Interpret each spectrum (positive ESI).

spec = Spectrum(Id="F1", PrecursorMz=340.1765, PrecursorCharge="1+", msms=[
    (60.0811, 67, "C3H10N+"),
    (85.0285, 999, "C4H5O2+"),
    (105.0700, 66, "C8H9+"),
    (133.0649, 220, "C9H9O+"),
    (161.0603, 58, "C10H9O2+"),
    (235.0965, 93, "C13H15O4+"),
    (340.1779, 390, "C17H26NO6+ precursor")
])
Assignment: The ion is C17H26NO6+. Class: Fatty Acyls. Eluted at 2.5 min.

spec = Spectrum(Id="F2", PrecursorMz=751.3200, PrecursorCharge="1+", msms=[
    (55.0548, 65, "C4H7+"),
    (56.0500, 108, "C3H6N+"),
    (60.0449, 96, "C2H6NO+"),
    (69.0702, 50, "C5H9+"),
    (70.0655, 999, "C4H8N+"),
    (71.0689, 40),
    (72.0811, 420, "C4H10N+"),
    (74.0603, 115, "C3H8NO+"),
    (76.0219, 57, "C2H6NS+"),
    (84.0445, 409, "C4H6NO+"),
    (84.0809, 534, "C5H10N+"),
    (85.0842, 36),
    (86.0965, 823, "C5H12N+"),
    (87.0555, 106, "C3H7N2O+"),
    (87.1000, 54),
    (91.0544, 55, "C7H7+"),
    (101.0710, 84, "C4H9N2O+"),
    (102.0549, 142, "C4H8NO2+"),
    (104.0527, 58, "C4H10NS+"),
    (110.0714, 445, "C5H8N3+"),
    (120.0808, 386, "C8H10N+"),
    (121.0843, 36),
    (129.1022, 464, "C6H13N2O+"),
    (130.0654, 100, "C9H8N+"),
    (131.0815, 40, "C5H11N2O2+"),
    (136.0758, 238, "C8H10NO+"),
    (159.0918, 140, "C10H11N2+"),
    (183.1492, 47, "C10H19N2O+")
])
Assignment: Precursor ion composition C28H56N4O15PS+; no structure assigned. Eluted at 4.8 min.

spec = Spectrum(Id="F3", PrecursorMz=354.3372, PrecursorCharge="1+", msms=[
    (52.8937, 62),
    (55.0547, 80, "C4H7+"),
    (57.0704, 153, "C4H9+"),
    (63.0926, 62),
    (67.0546, 144, "C5H7+"),
    (69.0702, 499, "C5H9+"),
    (71.0859, 333, "C5H11+"),
    (81.0700, 342, "C6H9+"),
    (83.0857, 430, "C6H11+"),
    (91.0575, 131),
    (95.0856, 555, "C7H11+"),
    (97.1011, 999, "C7H13+"),
    (99.8569, 65),
    (109.1016, 130, "C8H13+"),
    (111.1168, 326, "C8H15+"),
    (121.1013, 93, "C9H13+"),
    (123.1166, 95, "C9H15+"),
    (135.1166, 95, "C10H15+"),
    (207.1756, 80),
    (213.7621, 78),
    (319.3018, 111)
])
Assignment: The ion is C22H44NO2+. Eluted at 6.6 min.

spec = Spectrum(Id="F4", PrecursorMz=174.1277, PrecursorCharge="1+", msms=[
    (81.9143, 10),
    (88.0215, 28),
    (105.0451, 13),
    (118.0651, 56, "C8H8N+"),
    (118.9673, 48),
    (132.0809, 253, "C9H10N+"),
    (133.9291, 14),
    (144.0798, 15),
    (146.0971, 15, "C10H12N+"),
    (148.9985, 13),
    (149.1893, 12),
    (151.9408, 108),
    (158.0968, 21, "C11H12N+"),
    (159.1044, 49, "C11H13N+•"),
    (162.8049, 14),
    (169.9514, 15),
    (174.1278, 999, "C12H16N+ precursor")
])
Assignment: The ion is C12H16N+. Eluted at 6.9 min.

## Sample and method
Sample origin: Mus musculus
MS platform: Q Exactive
Extract: methanol-water (1:1)
Method: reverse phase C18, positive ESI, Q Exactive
Material: liver
Dataset: ABX 3D Mouse Plates 1-16
Repository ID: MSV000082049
